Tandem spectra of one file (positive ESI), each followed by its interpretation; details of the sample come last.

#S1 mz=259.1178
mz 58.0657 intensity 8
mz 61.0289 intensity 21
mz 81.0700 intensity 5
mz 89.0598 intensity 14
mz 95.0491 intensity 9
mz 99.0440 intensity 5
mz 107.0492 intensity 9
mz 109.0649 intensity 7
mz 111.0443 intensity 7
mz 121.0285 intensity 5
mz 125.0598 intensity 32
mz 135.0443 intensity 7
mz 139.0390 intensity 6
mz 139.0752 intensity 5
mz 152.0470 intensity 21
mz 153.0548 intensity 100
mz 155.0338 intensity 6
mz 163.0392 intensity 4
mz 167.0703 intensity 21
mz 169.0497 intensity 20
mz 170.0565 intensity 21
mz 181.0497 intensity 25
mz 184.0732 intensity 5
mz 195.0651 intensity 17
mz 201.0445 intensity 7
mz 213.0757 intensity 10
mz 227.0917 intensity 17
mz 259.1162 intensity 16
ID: C12H19O6+; most likely C12H18O6 as [M+H]+. No structure assigned. Eluted at 0.6 min.
Assigned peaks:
  259.1162: precursor
  227.0917: C11H15O5+ (CH4O lost)
  213.0757: C10H13O5+ (C2H6O lost)
  195.0651: C10H11O4+ (C2H8O2 lost)
  181.0497: C9H9O4+ (C3H10O2 lost)
  170.0565: C8H10O4+•
  169.0497: C8H9O4+ (C4H10O2 lost)
  167.0703: C9H11O3+ (C3H8O3 lost)
  163.0392: C9H7O3+ (C3H12O3 lost)
  155.0338: C7H7O4+
  153.0548: C8H9O3+
  152.0470: C8H8O3+•
  139.0752: C8H11O2+
  139.0390: C7H7O3+
  135.0443: C8H7O2+
  125.0598: C7H9O2+
  121.0285: C7H5O2+
  111.0443: C6H7O2+
  109.0649: C7H9O+
  107.0492: C7H7O+
  99.0440: C5H7O2+
  95.0491: C6H7O+
  89.0598: C4H9O2+
  81.0700: C6H9+
  61.0289: C2H5O2+

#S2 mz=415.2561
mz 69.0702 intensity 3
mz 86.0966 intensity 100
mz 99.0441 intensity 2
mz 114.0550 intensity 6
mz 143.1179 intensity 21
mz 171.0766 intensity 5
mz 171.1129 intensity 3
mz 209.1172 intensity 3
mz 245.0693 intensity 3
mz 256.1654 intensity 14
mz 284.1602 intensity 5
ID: C19H35N4O6+; most likely C19H34N4O6 as [M+H]+. No structure assigned. Eluted at 2.8 min.
Assigned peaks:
  284.1602: C13H22N3O4+
  256.1654: C12H22N3O3+
  171.0766: C7H11N2O3+
  143.1179: C7H15N2O+
  114.0550: C5H8NO2+
  86.0966: C5H12N+

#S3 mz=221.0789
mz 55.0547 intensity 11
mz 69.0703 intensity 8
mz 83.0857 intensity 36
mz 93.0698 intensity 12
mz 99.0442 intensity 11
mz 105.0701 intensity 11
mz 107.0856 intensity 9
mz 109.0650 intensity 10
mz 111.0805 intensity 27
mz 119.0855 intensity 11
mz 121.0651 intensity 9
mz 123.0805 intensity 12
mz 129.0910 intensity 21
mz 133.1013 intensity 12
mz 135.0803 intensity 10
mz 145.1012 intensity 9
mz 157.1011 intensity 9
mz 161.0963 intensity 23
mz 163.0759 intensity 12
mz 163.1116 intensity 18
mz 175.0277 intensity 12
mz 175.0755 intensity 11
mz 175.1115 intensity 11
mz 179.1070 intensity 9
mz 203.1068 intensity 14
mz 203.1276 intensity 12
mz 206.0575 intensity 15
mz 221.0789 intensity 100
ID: Composition C10H14NaO4+; not identified further. This ion alone may not settle the call. Eluted at 1.8 min.
Assigned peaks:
  221.0789: precursor
  163.0759: C10H11O2+ (H3NaO2 lost)
  129.0910: C7H13O2+ (C3HNaO2 lost)
  121.0651: C8H9O+
  119.0855: C9H11+
  111.0805: C7H11O+
  109.0650: C7H9O+
  107.0856: C8H11+
  105.0701: C8H9+
  99.0442: C5H7O2+
  93.0698: C7H9+
  83.0857: C6H11+
  69.0703: C5H9+
  55.0547: C4H7+

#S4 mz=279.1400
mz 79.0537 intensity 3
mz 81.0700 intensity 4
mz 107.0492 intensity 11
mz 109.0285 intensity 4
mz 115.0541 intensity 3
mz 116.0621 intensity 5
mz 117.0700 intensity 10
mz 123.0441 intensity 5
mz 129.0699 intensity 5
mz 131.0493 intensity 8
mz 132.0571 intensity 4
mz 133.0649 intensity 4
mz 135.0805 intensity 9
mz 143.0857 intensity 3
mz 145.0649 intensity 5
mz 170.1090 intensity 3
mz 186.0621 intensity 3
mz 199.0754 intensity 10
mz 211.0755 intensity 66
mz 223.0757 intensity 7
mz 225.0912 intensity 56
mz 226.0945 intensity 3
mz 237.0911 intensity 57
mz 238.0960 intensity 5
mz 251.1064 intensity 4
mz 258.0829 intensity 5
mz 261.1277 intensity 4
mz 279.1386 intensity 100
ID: C19H19O2+; most likely C19H18O2 as [M+H]+. No structure assigned. Eluted at 2.3 min.
Assigned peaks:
  279.1386: precursor
  261.1277: C19H17O+ (H2O lost)
  251.1064: C17H15O2+ (C2H4 lost)
  237.0911: C16H13O2+ (C3H6 lost)
  225.0912: C15H13O2+ (C4H6 lost)
  223.0757: C15H11O2+ (C4H8 lost)
  211.0755: C14H11O2+ (C5H8 lost)
  199.0754: C13H11O2+ (C6H8 lost)
  145.0649: C10H9O+
  143.0857: C11H11+
  133.0649: C9H9O+
  131.0493: C9H7O+
  129.0699: C10H9+
  123.0441: C7H7O2+
  117.0700: C9H9+
  115.0541: C9H7+
  109.0285: C6H5O2+
  107.0492: C7H7O+
  81.0700: C6H9+
  79.0537: C6H7+
Ranked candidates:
  Oc1ccc2cc1Oc1ccc(cc1)CCC=CC=CC2 as [M+H]+, p=30%
  Oc1ccc2cc1Oc1ccc(cc1)CCC=CC(O)CC2 as [M+H-H2O]+, p=5%
  none of these, p=65%

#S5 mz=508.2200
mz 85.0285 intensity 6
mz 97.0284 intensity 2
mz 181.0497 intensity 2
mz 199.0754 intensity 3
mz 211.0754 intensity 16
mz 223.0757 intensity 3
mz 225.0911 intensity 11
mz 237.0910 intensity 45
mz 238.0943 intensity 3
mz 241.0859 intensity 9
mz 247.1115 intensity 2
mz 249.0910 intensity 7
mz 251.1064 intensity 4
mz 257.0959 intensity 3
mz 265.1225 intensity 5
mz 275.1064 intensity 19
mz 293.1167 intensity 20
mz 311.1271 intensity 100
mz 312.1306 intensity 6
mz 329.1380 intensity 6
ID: C25H34NO10+; most likely C25H30O10 as [M+NH4]+. No structure assigned. Class: Diarylheptanoids. Eluted at 2.5 min.
Assigned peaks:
  329.1380: C19H21O5+
  311.1271: C19H19O4+
  275.1064: C19H15O2+
  265.1225: C18H17O2+
  251.1064: C17H15O2+
  249.0910: C17H13O2+
  241.0859: C15H13O3+
  237.0910: C16H13O2+
  225.0911: C15H13O2+
  211.0754: C14H11O2+
  85.0285: C4H5O2+

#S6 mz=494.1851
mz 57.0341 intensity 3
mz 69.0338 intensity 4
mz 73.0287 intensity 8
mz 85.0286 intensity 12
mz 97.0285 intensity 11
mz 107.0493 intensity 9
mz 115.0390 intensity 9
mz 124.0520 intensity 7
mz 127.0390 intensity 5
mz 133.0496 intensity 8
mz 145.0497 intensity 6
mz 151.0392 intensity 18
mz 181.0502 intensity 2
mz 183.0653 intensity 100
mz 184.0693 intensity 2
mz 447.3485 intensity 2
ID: C20H32NO13+; most likely C20H28O13 as [M+NH4]+. No structure assigned. Class: Tannins. Eluted at 2.0 min.
Assigned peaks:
  183.0653: C9H11O4+
  151.0392: C8H7O3+
  145.0497: C6H9O4+
  133.0496: C5H9O4+
  127.0390: C6H7O3+
  115.0390: C5H7O3+
  107.0493: C7H7O+
  97.0285: C5H5O2+
  85.0286: C4H5O2+
  73.0287: C3H5O2+
Ranked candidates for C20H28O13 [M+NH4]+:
  COC(=O)c1ccc(OC2OC(COC3OCC(O)C(O)C3O)C(O)C(O)C2O)c(OC)c1 (in silico), p=21%
  Primulaverin, COC(=O)c1cc(OC)ccc1OC1OC(COC2OCC(O)C(O)C2O)C(O)C(O)C1O, p=8%
  Primeverin, COC(=O)c1ccc(OC)cc1OC1OC(COC2OCC(O)C(O)C2O)C(O)C(O)C1O, p=6%
  none of these, p=65%

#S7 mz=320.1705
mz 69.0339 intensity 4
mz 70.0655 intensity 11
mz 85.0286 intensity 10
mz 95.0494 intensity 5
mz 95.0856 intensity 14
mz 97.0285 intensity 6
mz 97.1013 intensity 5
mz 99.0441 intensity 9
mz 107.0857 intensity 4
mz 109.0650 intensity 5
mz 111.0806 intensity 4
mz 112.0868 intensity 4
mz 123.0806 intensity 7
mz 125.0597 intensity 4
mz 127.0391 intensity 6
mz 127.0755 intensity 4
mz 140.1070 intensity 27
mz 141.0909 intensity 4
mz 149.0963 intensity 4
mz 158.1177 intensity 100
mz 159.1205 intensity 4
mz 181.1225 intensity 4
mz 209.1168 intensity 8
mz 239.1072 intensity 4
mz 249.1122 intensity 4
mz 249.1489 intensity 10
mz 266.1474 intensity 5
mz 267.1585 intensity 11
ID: Composition C14H26NO7+; not identified further. Eluted at 1.8 min.
Assigned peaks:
  209.1168: C12H17O3+
  158.1177: C8H16NO2+
  141.0909: C8H13O2+
  140.1070: C8H14NO+
  127.0391: C6H7O3+
  125.0597: C7H9O2+
  109.0650: C7H9O+
  107.0857: C8H11+
  99.0441: C5H7O2+
  97.1013: C7H13+
  97.0285: C5H5O2+
  95.0856: C7H11+
  95.0494: C6H7O+
  85.0286: C4H5O2+
  70.0655: C4H8N+

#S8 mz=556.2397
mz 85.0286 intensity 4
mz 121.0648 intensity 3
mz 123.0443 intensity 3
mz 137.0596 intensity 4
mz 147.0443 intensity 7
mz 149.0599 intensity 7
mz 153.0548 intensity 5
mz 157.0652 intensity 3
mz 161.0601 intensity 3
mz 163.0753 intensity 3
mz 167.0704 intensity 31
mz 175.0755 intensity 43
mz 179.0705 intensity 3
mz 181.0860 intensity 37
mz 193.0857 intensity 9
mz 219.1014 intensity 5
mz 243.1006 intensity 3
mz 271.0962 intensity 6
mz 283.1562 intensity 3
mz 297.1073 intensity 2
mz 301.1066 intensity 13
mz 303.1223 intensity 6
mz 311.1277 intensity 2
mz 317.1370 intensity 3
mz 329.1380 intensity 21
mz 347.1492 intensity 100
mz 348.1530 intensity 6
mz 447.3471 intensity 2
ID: C26H38NO12+; most likely C26H34O12 as [M+NH4]+. No structure assigned. Eluted at 2.0 min.
Assigned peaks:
  347.1492: C19H23O6+
  329.1380: C19H21O5+
  303.1223: C17H19O5+
  301.1066: C17H17O5+
  271.0962: C16H15O4+
  219.1014: C13H15O3+
  193.0857: C11H13O3+
  181.0860: C10H13O3+
  175.0755: C11H11O2+
  167.0704: C9H11O3+
  153.0548: C8H9O3+
  149.0599: C9H9O2+
  147.0443: C9H7O2+
  137.0596: C8H9O2+
  85.0286: C4H5O2+

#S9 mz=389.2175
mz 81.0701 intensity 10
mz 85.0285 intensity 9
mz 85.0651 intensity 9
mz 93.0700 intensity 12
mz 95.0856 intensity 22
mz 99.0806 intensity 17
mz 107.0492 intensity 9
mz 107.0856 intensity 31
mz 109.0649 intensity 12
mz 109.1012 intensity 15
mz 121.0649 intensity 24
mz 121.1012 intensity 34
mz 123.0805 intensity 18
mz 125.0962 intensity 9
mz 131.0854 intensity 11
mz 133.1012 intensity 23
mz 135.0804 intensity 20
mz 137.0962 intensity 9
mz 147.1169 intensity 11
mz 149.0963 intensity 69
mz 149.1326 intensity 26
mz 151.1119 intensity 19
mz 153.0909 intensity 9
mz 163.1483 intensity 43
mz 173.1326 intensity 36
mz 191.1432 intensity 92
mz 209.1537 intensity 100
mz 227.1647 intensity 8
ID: C19H33O8+; most likely C19H32O8 as [M+H]+. No structure assigned. Eluted at 2.2 min.
Assigned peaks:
  227.1647: C13H23O3+
  209.1537: C13H21O2+
  191.1432: C13H19O+
  173.1326: C13H17+
  163.1483: C12H19+
  153.0909: C9H13O2+
  151.1119: C10H15O+
  149.1326: C11H17+
  147.1169: C11H15+
  137.0962: C9H13O+
  131.0854: C10H11+
  121.0649: C8H9O+
  109.1012: C8H13+
  109.0649: C7H9O+
  107.0856: C8H11+
  107.0492: C7H7O+
  99.0806: C6H11O+
  95.0856: C7H11+
  93.0700: C7H9+
  85.0651: C5H9O+
  85.0285: C4H5O2+
  81.0701: C6H9+

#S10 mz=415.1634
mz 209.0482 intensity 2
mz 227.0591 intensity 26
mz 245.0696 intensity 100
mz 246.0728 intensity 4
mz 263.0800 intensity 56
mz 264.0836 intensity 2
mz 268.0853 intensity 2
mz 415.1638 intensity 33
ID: No confident match or formula. Eluted at 2.8 min.

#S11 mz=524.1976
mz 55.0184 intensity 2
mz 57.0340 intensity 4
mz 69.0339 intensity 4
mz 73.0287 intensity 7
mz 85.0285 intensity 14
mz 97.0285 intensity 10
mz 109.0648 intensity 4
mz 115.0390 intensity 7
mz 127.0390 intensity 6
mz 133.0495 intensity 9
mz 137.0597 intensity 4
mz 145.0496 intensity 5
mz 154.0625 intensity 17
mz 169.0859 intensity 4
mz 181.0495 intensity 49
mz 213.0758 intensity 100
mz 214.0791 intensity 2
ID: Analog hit: Primeverin | COC(=O)c1ccc(OC)cc1OC1OC(COC2OCC(O)C(O)C2O)C(O)C(O)C1O | [M+NH4]+ | delta +30.0106 | +CH2O. Likely C21H30O14, observed as [M+NH4]+. The formula is firmer than the structure. Eluted at 2.0 min.
Assigned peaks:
  213.0758: C10H13O5+
  181.0495: C9H9O4+
  169.0859: C9H13O3+
  154.0625: C8H10O3+•
  145.0496: C6H9O4+
  137.0597: C8H9O2+
  133.0495: C5H9O4+
  127.0390: C6H7O3+
  115.0390: C5H7O3+
  97.0285: C5H5O2+
  85.0285: C4H5O2+
  73.0287: C3H5O2+

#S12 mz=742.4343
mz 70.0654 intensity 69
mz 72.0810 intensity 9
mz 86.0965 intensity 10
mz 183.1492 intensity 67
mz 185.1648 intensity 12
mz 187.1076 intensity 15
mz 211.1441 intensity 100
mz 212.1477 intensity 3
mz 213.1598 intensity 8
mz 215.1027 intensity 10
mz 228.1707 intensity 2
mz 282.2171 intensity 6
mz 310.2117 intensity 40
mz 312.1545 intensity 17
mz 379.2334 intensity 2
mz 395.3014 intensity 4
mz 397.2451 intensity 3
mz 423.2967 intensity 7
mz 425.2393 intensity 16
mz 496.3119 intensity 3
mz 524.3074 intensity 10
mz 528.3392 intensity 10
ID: C34H60N7O11+; most likely C34H59N7O11 as [M+H]+. No structure assigned. Eluted at 2.7 min.
Assigned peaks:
  312.1545: C14H22N3O5+
  310.2117: C16H28N3O3+
  282.2171: C15H28N3O2+
  215.1027: C9H15N2O4+
  213.1598: C11H21N2O2+
  211.1441: C11H19N2O2+
  187.1076: C8H15N2O3+
  185.1648: C10H21N2O+
  183.1492: C10H19N2O+
  86.0965: C5H12N+
  72.0810: C4H10N+
  70.0654: C4H8N+

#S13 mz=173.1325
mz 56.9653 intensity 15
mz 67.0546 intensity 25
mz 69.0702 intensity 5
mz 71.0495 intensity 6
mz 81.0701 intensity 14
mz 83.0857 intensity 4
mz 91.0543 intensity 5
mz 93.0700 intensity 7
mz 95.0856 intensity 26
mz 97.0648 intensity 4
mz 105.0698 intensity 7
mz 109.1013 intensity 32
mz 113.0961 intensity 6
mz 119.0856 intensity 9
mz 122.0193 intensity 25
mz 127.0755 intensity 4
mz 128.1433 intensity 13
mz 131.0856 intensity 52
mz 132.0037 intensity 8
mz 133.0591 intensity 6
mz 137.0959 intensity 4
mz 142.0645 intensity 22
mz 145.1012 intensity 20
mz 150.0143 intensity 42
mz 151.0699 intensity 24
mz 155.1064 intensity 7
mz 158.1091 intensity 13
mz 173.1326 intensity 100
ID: Composition C13H17+; not identified further. Eluted at 2.5 min.
Assigned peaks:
  173.1326: precursor
  158.1091: C12H14+•
  145.1012: C11H13+ (C2H4 lost)
  131.0856: C10H11+ (C3H6 lost)
  119.0856: C9H11+ (C4H6 lost)
  109.1013: C8H13+ (C5H4 lost)
  105.0698: C8H9+ (C5H8 lost)
  95.0856: C7H11+ (C6H6 lost)
  93.0700: C7H9+ (C6H8 lost)
  91.0543: C7H7+ (C6H10 lost)
  83.0857: C6H11+ (C7H6 lost)
  81.0701: C6H9+ (C7H8 lost)
  69.0702: C5H9+
  67.0546: C5H7+

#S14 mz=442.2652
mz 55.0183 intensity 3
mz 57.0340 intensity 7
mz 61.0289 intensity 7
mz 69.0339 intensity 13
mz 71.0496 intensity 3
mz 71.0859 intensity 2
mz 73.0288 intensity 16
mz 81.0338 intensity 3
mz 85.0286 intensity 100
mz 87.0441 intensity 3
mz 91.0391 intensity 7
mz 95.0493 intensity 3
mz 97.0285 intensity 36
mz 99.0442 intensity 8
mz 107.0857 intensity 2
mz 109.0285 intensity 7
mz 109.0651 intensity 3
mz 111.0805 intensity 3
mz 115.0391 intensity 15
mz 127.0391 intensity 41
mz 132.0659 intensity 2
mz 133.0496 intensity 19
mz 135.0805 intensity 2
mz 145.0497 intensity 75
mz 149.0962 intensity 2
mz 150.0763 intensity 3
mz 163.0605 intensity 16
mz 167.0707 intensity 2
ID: [M+NH4]+ of 2-octoxy-6-[[(2S,3R,4S,5R)-3,4,5-trihydroxyoxan-2-yl]oxymethyl]oxane-3,4,5-triol (C19H36O10); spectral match. CCCCCCCCOC1OC(COC2OCC(O)C(O)C2O)C(O)C(O)C1O Stereochemistry is not determined. Eluted at 3.0 min.
Assigned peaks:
  163.0605: C6H11O5+
  150.0763: C5H12NO4+
  145.0497: C6H9O4+
  133.0496: C5H9O4+
  127.0391: C6H7O3+
  115.0391: C5H7O3+
  109.0285: C6H5O2+
  99.0442: C5H7O2+
  97.0285: C5H5O2+
  91.0391: C3H7O3+
  87.0441: C4H7O2+
  85.0286: C4H5O2+
  81.0338: C5H5O+
  73.0288: C3H5O2+
  71.0496: C4H7O+
  69.0339: C4H5O+
  61.0289: C2H5O2+
  57.0340: C3H5O+
  55.0183: C3H3O+

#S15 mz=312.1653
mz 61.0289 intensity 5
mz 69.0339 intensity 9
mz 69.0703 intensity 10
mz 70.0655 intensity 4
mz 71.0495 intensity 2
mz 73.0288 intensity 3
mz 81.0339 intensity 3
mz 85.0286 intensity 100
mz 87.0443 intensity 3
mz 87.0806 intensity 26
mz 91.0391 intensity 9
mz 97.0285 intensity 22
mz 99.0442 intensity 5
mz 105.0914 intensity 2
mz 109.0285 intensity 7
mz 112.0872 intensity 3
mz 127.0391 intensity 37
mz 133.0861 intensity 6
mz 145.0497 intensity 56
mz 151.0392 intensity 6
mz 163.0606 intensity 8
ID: C12H26NO8+; most likely C12H22O8 as [M+NH4]+. No structure assigned. Eluted at 1.4 min.
Assigned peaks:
  163.0606: C6H11O5+
  151.0392: C8H7O3+
  145.0497: C6H9O4+
  127.0391: C6H7O3+
  109.0285: C6H5O2+
  99.0442: C5H7O2+
  97.0285: C5H5O2+
  91.0391: C3H7O3+
  87.0806: C5H11O+
  85.0286: C4H5O2+
  69.0703: C5H9+
  69.0339: C4H5O+
  61.0289: C2H5O2+

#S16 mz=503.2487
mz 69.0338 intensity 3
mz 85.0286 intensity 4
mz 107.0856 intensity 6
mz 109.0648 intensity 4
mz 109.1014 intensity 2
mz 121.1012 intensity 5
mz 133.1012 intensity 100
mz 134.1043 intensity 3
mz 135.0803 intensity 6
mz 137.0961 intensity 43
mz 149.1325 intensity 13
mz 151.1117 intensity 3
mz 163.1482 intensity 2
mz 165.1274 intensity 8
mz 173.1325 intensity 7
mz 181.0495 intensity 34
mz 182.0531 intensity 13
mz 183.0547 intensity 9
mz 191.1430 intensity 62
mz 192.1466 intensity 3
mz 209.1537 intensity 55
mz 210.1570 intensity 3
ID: Composition C24H39O11+; not identified further. Eluted at 2.5 min.
Assigned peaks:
  209.1537: C13H21O2+
  191.1430: C13H19O+
  181.0495: C9H9O4+
  173.1325: C13H17+
  165.1274: C11H17O+
  149.1325: C11H17+
  137.0961: C9H13O+
  109.0648: C7H9O+
  107.0856: C8H11+
  85.0286: C4H5O2+

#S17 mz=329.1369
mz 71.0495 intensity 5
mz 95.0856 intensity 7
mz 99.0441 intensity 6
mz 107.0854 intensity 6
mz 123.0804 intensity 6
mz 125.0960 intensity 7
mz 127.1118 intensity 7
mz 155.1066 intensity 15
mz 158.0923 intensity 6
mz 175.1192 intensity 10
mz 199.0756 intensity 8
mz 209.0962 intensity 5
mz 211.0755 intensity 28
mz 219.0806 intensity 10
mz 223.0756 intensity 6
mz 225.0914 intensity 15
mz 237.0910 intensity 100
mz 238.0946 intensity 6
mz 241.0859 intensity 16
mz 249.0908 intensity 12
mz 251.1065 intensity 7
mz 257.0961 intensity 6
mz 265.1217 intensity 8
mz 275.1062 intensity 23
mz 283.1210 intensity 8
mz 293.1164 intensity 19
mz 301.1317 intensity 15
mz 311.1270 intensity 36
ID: C19H21O5+; most likely C19H20O5 as [M+H]+. No structure assigned. Eluted at 2.5 min.
Assigned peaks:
  311.1270: C19H19O4+ (H2O lost)
  293.1164: C19H17O3+ (2 H2O lost)
  275.1062: C19H15O2+ (3 H2O lost)
  265.1217: C18H17O2+ (CH2O2 + H2O lost)
  257.0961: C19H13O+ (H8O4 lost)
  251.1065: C17H15O2+ (C2H6O3 lost)
  249.0908: C17H13O2+ (C2H8O3 lost)
  241.0859: C15H13O3+ (C4H8O2 lost)
  237.0910: C16H13O2+ (C3H8O3 lost)
  225.0914: C15H13O2+
  223.0756: C15H11O2+
  219.0806: C16H11O+
  211.0755: C14H11O2+
  209.0962: C15H13O+
  199.0756: C13H11O2+
  155.1066: C9H15O2+
  127.1118: C8H15O+
  107.0854: C8H11+
  99.0441: C5H7O2+
  95.0856: C7H11+
  71.0495: C4H7O+
Ranked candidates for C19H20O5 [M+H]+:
  O=C1CCc2ccc(O)c(c2)-c2cc(ccc2O)CC(O)C(O)C1, p=7%
  Casuarinondiol, O=C1CCC(O)Cc2ccc(O)c(c2)-c2cc(ccc2O)CC1O, p=6%
  none of these, p=87%

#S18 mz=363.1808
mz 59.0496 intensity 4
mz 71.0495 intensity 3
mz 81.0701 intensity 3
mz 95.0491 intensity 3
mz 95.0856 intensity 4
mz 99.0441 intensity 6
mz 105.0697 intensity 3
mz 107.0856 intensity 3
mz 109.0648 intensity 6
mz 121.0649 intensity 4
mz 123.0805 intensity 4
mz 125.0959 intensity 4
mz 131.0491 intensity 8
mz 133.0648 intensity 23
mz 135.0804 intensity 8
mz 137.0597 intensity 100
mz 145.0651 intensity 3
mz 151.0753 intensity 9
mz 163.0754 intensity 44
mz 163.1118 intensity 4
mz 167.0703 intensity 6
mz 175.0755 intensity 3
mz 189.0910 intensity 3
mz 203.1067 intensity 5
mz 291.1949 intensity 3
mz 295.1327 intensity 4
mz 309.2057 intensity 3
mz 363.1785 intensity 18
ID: Composition C20H27O6+; not identified further. Eluted at 2.6 min.
Assigned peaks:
  363.1785: precursor
  203.1067: C13H15O2+
  167.0703: C9H11O3+
  163.0754: C10H11O2+
  151.0753: C9H11O2+
  137.0597: C8H9O2+
  133.0648: C9H9O+
  131.0491: C9H7O+
  121.0649: C8H9O+
  109.0648: C7H9O+
  99.0441: C5H7O2+

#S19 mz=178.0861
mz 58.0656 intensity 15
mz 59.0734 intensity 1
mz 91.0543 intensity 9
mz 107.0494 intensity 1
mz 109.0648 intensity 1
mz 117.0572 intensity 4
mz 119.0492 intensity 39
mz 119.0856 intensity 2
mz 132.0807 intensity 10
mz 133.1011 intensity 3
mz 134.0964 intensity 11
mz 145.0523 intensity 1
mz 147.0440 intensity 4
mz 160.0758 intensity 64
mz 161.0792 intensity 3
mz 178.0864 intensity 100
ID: C10H12NO2+; most likely C10H11NO2 as [M+H]+. No structure assigned. Eluted at 1.6 min.
Assigned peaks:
  178.0864: precursor
  160.0758: C10H10NO+ (H2O lost)
  147.0440: C9H7O2+ (CH5N lost)
  134.0964: C9H12N+ (CO2 lost)
  132.0807: C9H10N+ (CH2O2 lost)
  119.0492: C8H7O+ (C2H5NO lost)
  91.0543: C7H7+ (C3H5NO2 lost)
  58.0656: C3H8N+
Ranked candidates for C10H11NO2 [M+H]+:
  CN1CC23CC1C=CC2=CC(=O)O3, p=6%
  3-(methylaminomethyl)-3H-2-benzofuran-1-one, CNCC1OC(=O)c2ccccc21, p=6%
  none of these, p=88%

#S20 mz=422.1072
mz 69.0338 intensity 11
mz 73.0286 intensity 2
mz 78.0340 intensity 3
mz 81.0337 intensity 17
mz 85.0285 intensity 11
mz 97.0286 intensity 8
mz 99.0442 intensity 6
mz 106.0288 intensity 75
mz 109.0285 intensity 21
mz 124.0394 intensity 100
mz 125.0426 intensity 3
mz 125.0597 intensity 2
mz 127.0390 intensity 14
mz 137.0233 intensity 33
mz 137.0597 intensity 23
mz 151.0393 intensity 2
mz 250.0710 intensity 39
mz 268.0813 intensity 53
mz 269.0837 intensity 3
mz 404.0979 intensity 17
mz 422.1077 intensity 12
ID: Composition C19H20NO10+; not identified further. Eluted at 2.1 min.
Assigned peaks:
  422.1077: precursor
  404.0979: C19H18NO9+ (H2O lost)
  268.0813: C12H14NO6+
  250.0710: C12H12NO5+
  137.0597: C8H9O2+
  137.0233: C7H5O3+
  127.0390: C6H7O3+
  124.0394: C6H6NO2+
  109.0285: C6H5O2+
  106.0288: C6H4NO+
  99.0442: C5H7O2+
  97.0286: C5H5O2+
  85.0285: C4H5O2+
  81.0337: C5H5O+
  69.0338: C4H5O+

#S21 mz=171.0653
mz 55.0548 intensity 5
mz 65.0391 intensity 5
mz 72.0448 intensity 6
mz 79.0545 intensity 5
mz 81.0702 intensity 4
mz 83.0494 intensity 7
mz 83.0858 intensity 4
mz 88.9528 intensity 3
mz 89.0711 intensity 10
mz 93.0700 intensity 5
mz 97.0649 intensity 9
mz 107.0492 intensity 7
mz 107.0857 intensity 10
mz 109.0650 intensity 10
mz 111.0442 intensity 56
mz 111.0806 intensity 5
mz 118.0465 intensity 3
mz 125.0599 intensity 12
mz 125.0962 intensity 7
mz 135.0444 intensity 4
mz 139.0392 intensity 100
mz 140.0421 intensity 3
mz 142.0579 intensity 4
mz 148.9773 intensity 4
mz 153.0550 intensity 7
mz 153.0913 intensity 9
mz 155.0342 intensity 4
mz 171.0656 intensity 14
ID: Level 3: related to the [M+H-H2O]+ ion of 3,4-Dihydroxymandelic acid, O=C(O)C(O)c1ccc(O)c(O)c1, with +H4 (+4.0313 Da). Ion formula C8H11O4+. Treat the relationship as a lead only. Eluted at 1.0 min.
Assigned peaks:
  171.0656: precursor
  153.0550: C8H9O3+ (H2O lost)
  139.0392: C7H7O3+ (CH4O lost)
  125.0599: C7H9O2+ (CH2O2 lost)
  111.0442: C6H7O2+ (C2H4O2 lost)
  109.0650: C7H9O+ (CH2O3 lost)
  107.0492: C7H7O+ (CH2O2 + H2O lost)
  97.0649: C6H9O+ (C2H2O3 lost)
  93.0700: C7H9+ (CH2O4 lost)
  83.0494: C5H7O+ (C3H4O3 lost)
  65.0391: C5H5+

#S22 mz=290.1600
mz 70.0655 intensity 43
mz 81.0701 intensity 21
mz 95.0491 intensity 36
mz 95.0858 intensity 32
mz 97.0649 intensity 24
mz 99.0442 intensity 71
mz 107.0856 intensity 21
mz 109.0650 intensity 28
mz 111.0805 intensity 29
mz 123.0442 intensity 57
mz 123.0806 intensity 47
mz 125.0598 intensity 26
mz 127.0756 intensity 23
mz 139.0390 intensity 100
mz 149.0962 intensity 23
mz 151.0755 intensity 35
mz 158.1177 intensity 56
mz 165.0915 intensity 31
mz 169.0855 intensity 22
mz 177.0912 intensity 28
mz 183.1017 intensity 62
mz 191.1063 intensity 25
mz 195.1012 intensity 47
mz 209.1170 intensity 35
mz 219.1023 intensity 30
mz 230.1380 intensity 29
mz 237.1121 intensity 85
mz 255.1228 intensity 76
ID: Composition C13H24NO6+; not identified further. Eluted at 1.9 min.
Assigned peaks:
  255.1228: C13H19O5+ (H2O + NH3 lost)
  237.1121: C13H17O4+ (2 H2O + NH3 lost)
  230.1380: C11H20NO4+ (C2H4O2 lost)
  219.1023: C13H15O3+ (H9NO3 lost)
  209.1170: C12H17O3+ (CH7NO3 lost)
  195.1012: C11H15O3+ (C2H9NO3 lost)
  191.1063: C12H15O2+ (CH9NO4 lost)
  183.1017: C10H15O3+
  177.0912: C11H13O2+
  169.0855: C9H13O3+
  165.0915: C10H13O2+
  158.1177: C8H16NO2+
  151.0755: C9H11O2+
  139.0390: C7H7O3+
  127.0756: C7H11O2+
  125.0598: C7H9O2+
  123.0442: C7H7O2+
  111.0805: C7H11O+
  109.0650: C7H9O+
  107.0856: C8H11+
  99.0442: C5H7O2+
  97.0649: C6H9O+
  95.0858: C7H11+
  95.0491: C6H7O+
  81.0701: C6H9+

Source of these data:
Sample origin: Homo sapiens
Mass spectrometer: Q Exactive
Preparation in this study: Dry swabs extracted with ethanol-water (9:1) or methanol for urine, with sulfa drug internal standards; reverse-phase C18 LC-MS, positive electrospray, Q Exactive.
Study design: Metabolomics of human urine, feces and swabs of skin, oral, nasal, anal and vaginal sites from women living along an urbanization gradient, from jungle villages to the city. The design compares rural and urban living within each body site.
Sample: method: C18 positive ESI, Q Exactive; clinical group: healthy; extract: ethanol-water (9:1); material: oral cavity
Data set: Amerindians UrbanizationGradient
MassIVE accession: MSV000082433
